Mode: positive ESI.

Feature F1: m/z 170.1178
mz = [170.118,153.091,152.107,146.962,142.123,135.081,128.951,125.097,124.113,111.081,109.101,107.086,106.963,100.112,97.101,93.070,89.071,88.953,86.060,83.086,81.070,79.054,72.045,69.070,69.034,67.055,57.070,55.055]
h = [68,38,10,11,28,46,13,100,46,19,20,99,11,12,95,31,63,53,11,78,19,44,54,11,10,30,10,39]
label = ["C9H16NO2+ (precursor)","C9H13O2+ (NH3 lost)","C9H14NO+ (H2O lost)","","","C9H11O+ (H2O + NH3 lost)","","C8H13O+ (CH3NO lost)","C8H14N+ (CH2O2 lost)","C7H11O+ (C2H5NO lost)","","C8H11+ (CH5NO2 lost)","","C6H14N+ (C3H2O2 lost)","C7H13+ (C2H3NO2 lost)","C7H9+ (C2H7NO2 lost)","","","","C6H11+ (C3H5NO2 lost)","C6H9+ (C3H7NO2 lost)","C6H7+ (C3H9NO2 lost)","C3H6NO+ (C6H10O lost)","C5H9+","C4H5O+","C5H7+","","C4H7+"]
Which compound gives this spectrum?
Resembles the [M+H-H2O]+ spectrum of Azelaic acid (O=C(O)CCCCCCCC(=O)O, m/z 171.1016); the precursor differs by +HN -O. That gives C9H16NO2+. Treat the relationship as a lead only. tR 2.1 min.

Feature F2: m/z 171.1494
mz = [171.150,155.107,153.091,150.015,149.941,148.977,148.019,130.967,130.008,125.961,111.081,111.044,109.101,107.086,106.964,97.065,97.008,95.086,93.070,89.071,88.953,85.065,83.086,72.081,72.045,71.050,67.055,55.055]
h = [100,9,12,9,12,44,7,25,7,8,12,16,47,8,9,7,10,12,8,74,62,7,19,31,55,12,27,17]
label = ["C9H19N2O+ (precursor)","","","","","","","","","","C7H11O+ (C2H8N2 lost)","","C8H13+ (CH6N2O lost)","C8H11+ (CH8N2O lost)","","C6H9O+ (C3H10N2 lost)","","C7H11+ (C2H8N2O lost)","C7H9+ (C2H10N2O lost)","C3H9N2O+ (C6H10 lost)","","C5H9O+ (C4H10N2 lost)","C6H11+ (C3H8N2O lost)","C4H10N+ (C5H9NO lost)","C3H6NO+ (C6H13N lost)","C4H7O+","C5H7+","C4H7+"]
What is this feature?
Ion formula C9H19N2O+; adduct and structure open. tR 2.3 min.
Ranked candidates for C9H18N2O [M+H]+: 3-Cyclohexyl-1,1-dimethylurea, CN(C)C(=O)NC1CCCCC1 37%; other 63%

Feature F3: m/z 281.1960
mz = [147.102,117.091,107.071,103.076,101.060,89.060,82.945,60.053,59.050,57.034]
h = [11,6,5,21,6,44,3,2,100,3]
label = ["C7H15O3+","C6H13O2+","C4H11O3+","C5H11O2+","C5H9O2+","C4H9O2+","","","C3H7O+",""]
What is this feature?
Likely formula C13H28O6 ([M+H]+, ion C13H29O6+). Class: Organooxygen compounds. tR 2.2 min.

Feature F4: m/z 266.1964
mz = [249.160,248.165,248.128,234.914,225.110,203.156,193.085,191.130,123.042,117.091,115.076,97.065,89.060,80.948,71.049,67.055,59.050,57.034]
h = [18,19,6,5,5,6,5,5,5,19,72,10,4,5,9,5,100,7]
label = ["","","","","","","","","","C6H13O2+","C6H11O2+","C6H9O+","C4H9O2+","","C4H7O+","C5H7+","C3H7O+","C3H5O+"]
What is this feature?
Likely formula C12H24O5 ([M+NH4]+, ion C12H28NO5+). Class: Organooxygen compounds. tR 2.3 min.

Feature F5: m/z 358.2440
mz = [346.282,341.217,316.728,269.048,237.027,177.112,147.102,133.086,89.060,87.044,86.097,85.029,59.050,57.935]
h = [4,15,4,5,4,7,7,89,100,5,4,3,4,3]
label = ["","C15H33O8+ (NH3 lost)","","","","C8H17O4+","C7H15O3+","C6H13O3+","C4H9O2+","C4H7O2+","","","",""]
What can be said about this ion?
Likely formula C15H32O8 ([M+NH4]+, ion C15H36NO8+). tR 2.0 min.
Ranked candidates for C15H32O8 [M+NH4]+: COCCOCCOCCOCCOCCOCCOCCO 30%; OCCCOCCOCCOCCOCCOCCOCCO 19%; CC(O)COCCOCCOCCOCCOCCOCCO 17%; CC(CO)OCCOCCOCCOCCOCCOCCO (in silico) 3%; other 31%

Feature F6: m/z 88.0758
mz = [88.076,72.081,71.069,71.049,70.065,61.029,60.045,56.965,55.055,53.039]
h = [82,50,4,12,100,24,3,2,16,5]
label = ["C4H10NO+ (precursor)","","","C4H7O+ (NH3 lost)","C4H8N+ (H2O lost)","","","","","C4H5+ (H2O + NH3 lost)"]
What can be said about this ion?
Likely formula C4H9NO ([M+H]+, ion C4H10NO+). tR 2.0 min.
Ranked candidates for C4H9NO [M+H]+: Isobutyramide, CC(C)C(N)=O 39%; 3-aminobutan-2-one, CC(=O)C(C)N 5%; other 56%

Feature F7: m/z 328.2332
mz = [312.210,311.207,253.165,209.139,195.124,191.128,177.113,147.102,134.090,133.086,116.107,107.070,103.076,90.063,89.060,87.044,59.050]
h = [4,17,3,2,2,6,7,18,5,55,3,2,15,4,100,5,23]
label = ["","C14H31O7+ (NH3 lost)","","","","","C8H17O4+","C7H15O3+","","C6H13O3+","","","C5H11O2+","","C4H9O2+","C4H7O2+","C3H7O+"]
Identity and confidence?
Likely formula C14H30O7 ([M+NH4]+, ion C14H34NO7+). tR 2.1 min.
Ranked candidates for C14H30O7 [M+NH4]+: OCCCOCCOCCOCCOCCOCCCO 10%; OCCCOCCCOCCOCCOCCOCCO (in silico) 5%; CC(O)COC(C)COCCOCCOCCOCCO (in silico) 4%; other 81%

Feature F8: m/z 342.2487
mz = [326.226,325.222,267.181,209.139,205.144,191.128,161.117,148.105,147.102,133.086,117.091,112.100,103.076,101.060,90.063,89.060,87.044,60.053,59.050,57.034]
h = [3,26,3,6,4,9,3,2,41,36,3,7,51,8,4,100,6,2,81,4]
label = ["","C15H33O7+ (NH3 lost)","","C9H21O5+","","","","","C7H15O3+","C6H13O3+","","","C5H11O2+","C5H9O2+","","C4H9O2+","C4H7O2+","","C3H7O+","C3H5O+"]
Which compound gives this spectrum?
Likely formula C15H32O7 ([M+NH4]+, ion C15H36NO7+). Class: Organooxygen compounds. tR 2.3 min.
Ranked candidates for C15H32O7 [M+NH4]+: CCOCCOCCOCCOCCOCCOCCOC 11%; COCCOCCCOCCOCCOCCOCCOC (in silico) 8%; OCCCOCCCOCCCOCCOCCOCCO (in silico) 3%; other 78%

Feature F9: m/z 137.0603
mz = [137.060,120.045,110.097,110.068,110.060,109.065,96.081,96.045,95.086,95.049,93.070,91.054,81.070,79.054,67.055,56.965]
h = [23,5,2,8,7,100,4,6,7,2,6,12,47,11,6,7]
label = ["C8H9O2+ (precursor)","","","","","C7H9O+ (CO lost)","","","","","C7H9+ (CO2 lost)","C7H7+ (CH2O2 lost)","C6H9+ (C2O2 lost)","C6H7+ (C2H2O2 lost)","C5H7+ (C3H2O2 lost)",""]
What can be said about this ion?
Ion formula C8H9O2+; adduct and structure open. tR 2.3 min.

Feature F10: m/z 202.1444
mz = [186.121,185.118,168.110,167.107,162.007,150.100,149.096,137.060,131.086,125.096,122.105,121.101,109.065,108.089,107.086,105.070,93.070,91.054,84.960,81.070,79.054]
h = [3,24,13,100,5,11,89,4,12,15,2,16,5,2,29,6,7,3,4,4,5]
label = ["","C10H17O3+ (NH3 lost)","","C10H15O2+ (H2O + NH3 lost)","","","C10H13O+ (2 H2O + NH3 lost)","","C10H11+ (H9NO3 lost)","C8H13O+ (C2H7NO2 lost)","","C9H13+ (CH7NO3 lost)","C7H9O+ (C3H11NO2 lost)","","C8H11+ (C2H9NO3 lost)","C8H9+ (C2H11NO3 lost)","C7H9+","","","C6H9+","C6H7+"]
Annotation?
Likely formula C10H16O3 ([M+NH4]+, ion C10H20NO3+). tR 2.4 min.
Ranked candidates for C10H16O3 [M+NH4]+: CC(=O)CCCCC1CCC(=O)O1 (in silico) 17%; CC(=O)CCC1CC(=O)OC1(C)C 3%; 6,6-dimethyl-5-(2-oxopropyl)oxan-2-one, CC(=O)CC1CCC(=O)OC1(C)C 3%; other 77%

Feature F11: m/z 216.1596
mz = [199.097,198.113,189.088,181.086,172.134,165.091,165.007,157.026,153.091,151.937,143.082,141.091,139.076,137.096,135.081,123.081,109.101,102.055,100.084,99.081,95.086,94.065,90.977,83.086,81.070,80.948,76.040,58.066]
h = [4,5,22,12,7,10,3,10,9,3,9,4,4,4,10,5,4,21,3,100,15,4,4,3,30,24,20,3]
label = ["","","","","C9H18NO2+ (C2H4O lost)","","","","C9H13O2+ (C2H9NO lost)","","","","C8H11O2+ (C3H11NO lost)","C9H13O+ (C2H9NO2 lost)","C9H11O+ (C2H11NO2 lost)","C8H11O+ (C3H11NO2 lost)","","C4H8NO2+","","C6H11O+","C7H11+","","","","C6H9+","","C2H6NO2+",""]
What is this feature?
Ion formula C11H22NO3+; adduct and structure open. tR 2.0 min.

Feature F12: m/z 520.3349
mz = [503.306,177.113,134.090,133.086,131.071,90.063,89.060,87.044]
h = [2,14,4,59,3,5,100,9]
label = ["C22H47O12+ (NH3 lost)","C8H17O4+","","C6H13O3+","C6H11O3+","","C4H9O2+","C4H7O2+"]
Which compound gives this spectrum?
Level 2: undecaethylene glycol | C22H46O12 | [M+NH4]+ | OCCOCCOCCOCCOCCOCCOCCOCCOCCOCCOCCO. tR 2.3 min.

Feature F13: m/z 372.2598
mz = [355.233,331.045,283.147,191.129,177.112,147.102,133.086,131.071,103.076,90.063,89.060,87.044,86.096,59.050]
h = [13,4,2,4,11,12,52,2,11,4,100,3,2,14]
label = ["C16H35O8+ (NH3 lost)","","","","C8H17O4+","C7H15O3+","C6H13O3+","","C5H11O2+","","C4H9O2+","","","C3H7O+"]
Best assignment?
Likely formula C16H34O8 ([M+NH4]+, ion C16H38NO8+). Class: Organooxygen compounds. tR 2.2 min.
Ranked candidates for C16H34O8 [M+NH4]+: COCCOCCOCCOCCOCCOCCOCCOC 8%; CC(O)COC(C)COCCOCCOCCOCCOCCO (in silico) 6%; OCCCOCCOCCOCCOCCOCCOCCCO 4%; other 82%

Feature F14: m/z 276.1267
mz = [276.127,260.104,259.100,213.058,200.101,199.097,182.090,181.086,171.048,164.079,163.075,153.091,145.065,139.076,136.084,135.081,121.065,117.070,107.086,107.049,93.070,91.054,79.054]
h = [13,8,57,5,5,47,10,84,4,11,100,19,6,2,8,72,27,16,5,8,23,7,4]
label = ["C12H22NO4S+ (precursor)","","C12H19O4S+ (NH3 lost)","C10H13O3S+ (C2H9NO lost)","","C10H15O4+ (C2H7NS lost)","","C10H13O3+ (C2H9NOS lost)","","","C10H11O2+","C9H13O2+","C10H9O+","","","C9H11O+","C8H9O+","C9H9+","C8H11+","C7H7O+","C7H9+","C7H7+",""]
What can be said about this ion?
Ion formula C12H22NO4S+; adduct and structure open. tR 2.1 min.

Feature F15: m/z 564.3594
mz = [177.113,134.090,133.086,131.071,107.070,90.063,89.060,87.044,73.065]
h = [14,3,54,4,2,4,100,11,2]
label = ["C8H17O4+","","C6H13O3+","C6H11O3+","","","C4H9O2+","C4H7O2+","C4H9O+"]
Annotation?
[M+NH4]+, C24H50O13, OCCOCCOCCOCCOCCOCCOCCOCCOCCOCCOCCOCCO, dodecaethylene glycol [level 2]. tR 2.4 min.

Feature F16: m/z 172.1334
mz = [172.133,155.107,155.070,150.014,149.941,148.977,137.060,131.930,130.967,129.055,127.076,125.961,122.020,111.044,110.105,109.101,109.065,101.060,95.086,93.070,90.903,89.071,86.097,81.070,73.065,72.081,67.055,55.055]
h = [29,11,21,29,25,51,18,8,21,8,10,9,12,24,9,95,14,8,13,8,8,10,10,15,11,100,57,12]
label = ["C9H18NO2+ (precursor)","C9H15O2+ (NH3 lost)","","","","","","","","","C7H11O2+ (C2H7N lost)","","","","","C8H13+ (CH5NO2 lost)","C7H9O+ (C2H9NO lost)","C5H9O2+ (C4H9N lost)","C7H11+ (C2H7NO2 lost)","C7H9+ (C2H9NO2 lost)","","","C5H12N+ (C4H6O2 lost)","C6H9+ (C3H9NO2 lost)","C4H9O+ (C5H9NO lost)","C4H10N+","C5H7+","C4H7+"]
Annotation?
Ion formula C9H18NO2+; adduct and structure open. tR 2.3 min.
Ranked candidates for C9H17NO2 [M+H]+: gabapentin, NCC1(CC(=O)O)CCCCC1 13%; other 87%

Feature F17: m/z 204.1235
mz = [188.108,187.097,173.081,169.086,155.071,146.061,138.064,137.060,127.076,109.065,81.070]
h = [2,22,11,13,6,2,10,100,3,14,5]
label = ["","C9H15O4+ (NH3 lost)","C8H13O4+ (CH5N lost)","C9H13O3+ (H2O + NH3 lost)","C8H11O3+ (CH7NO lost)","","","C8H9O2+ (CH9NO2 lost)","","C7H9O+ (C2H9NO3 lost)","C6H9+"]
What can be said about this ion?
Ion formula C9H18NO4+; adduct and structure open. tR 2.3 min.

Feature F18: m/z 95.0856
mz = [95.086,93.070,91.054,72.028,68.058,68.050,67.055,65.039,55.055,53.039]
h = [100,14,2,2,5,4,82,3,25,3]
label = ["C7H11+ (precursor)","","","","","","C5H7+ (C2H4 lost)","","C4H7+ (C3H4 lost)",""]
What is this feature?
Ion formula C7H11+; adduct and structure open. Possibly formed in the source. tR 2.1 min.

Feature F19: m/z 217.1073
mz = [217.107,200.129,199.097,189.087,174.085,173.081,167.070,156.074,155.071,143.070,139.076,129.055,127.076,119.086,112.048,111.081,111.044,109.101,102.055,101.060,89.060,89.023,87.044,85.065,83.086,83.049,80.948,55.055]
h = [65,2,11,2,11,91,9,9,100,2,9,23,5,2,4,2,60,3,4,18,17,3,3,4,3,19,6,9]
label = ["C10H17O5+ (precursor)","","C10H15O4+ (H2O lost)","","","C8H13O4+ (C2H4O lost)","C9H11O3+ (CH6O2 lost)","","C8H11O3+ (C2H6O2 lost)","","C8H11O2+ (C2H6O3 lost)","C6H9O3+ (C4H8O2 lost)","C7H11O2+ (C3H6O3 lost)","","","","C6H7O2+","","","C5H9O2+","C4H9O2+","","","C5H9O+","","C5H7O+","","C4H7+"]
Which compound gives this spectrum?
Ion formula C10H17O5+; adduct and structure open. tR 2.3 min.

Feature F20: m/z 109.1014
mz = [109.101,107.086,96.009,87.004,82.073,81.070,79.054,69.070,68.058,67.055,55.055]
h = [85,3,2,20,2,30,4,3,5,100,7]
label = ["C8H13+ (precursor)","","","","","C6H9+ (C2H4 lost)","","","","C5H7+ (C3H6 lost)","C4H7+ (C4H6 lost)"]
What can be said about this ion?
Ion formula C8H13+; adduct and structure open. tR 2.2 min.

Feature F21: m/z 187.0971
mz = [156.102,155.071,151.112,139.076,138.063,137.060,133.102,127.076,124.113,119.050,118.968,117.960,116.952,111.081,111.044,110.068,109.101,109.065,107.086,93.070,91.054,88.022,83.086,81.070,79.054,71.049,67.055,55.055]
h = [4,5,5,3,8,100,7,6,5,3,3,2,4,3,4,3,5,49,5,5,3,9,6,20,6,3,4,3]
label = ["","C8H11O3+ (CH4O lost)","","","","C8H9O2+ (CH6O2 lost)","","C7H11O2+ (C2H4O2 lost)","","","","","","","","","C8H13+ (CH2O4 lost)","C7H9O+ (C2H6O3 lost)","C8H11+ (CH4O4 lost)","C7H9+ (C2H6O4 lost)","","","C6H11+","C6H9+","C6H7+","","C5H7+",""]
Which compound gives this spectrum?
Likely formula C9H14O4 ([M+H]+, ion C9H15O4+). tR 2.3 min.

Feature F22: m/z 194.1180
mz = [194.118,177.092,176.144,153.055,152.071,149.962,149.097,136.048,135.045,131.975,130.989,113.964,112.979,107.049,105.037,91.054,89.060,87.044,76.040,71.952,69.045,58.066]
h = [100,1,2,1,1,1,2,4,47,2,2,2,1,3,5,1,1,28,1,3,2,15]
label = ["C11H16NO2+ (precursor)","","","","","","C10H13O+ (CH3NO lost)","","C8H7O2+ (C3H9N lost)","","","","","C7H7O+ (C4H9NO lost)","","","","C4H7O2+","","","","C3H8N+"]
Which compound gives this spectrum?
Ion formula C11H16NO2+; adduct and structure open. Possibly formed in the source. tR 2.1 min.

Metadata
Species: Mus musculus
MS platform: Q Exactive
Time: 10 weeks
Material: blood plasma
Project: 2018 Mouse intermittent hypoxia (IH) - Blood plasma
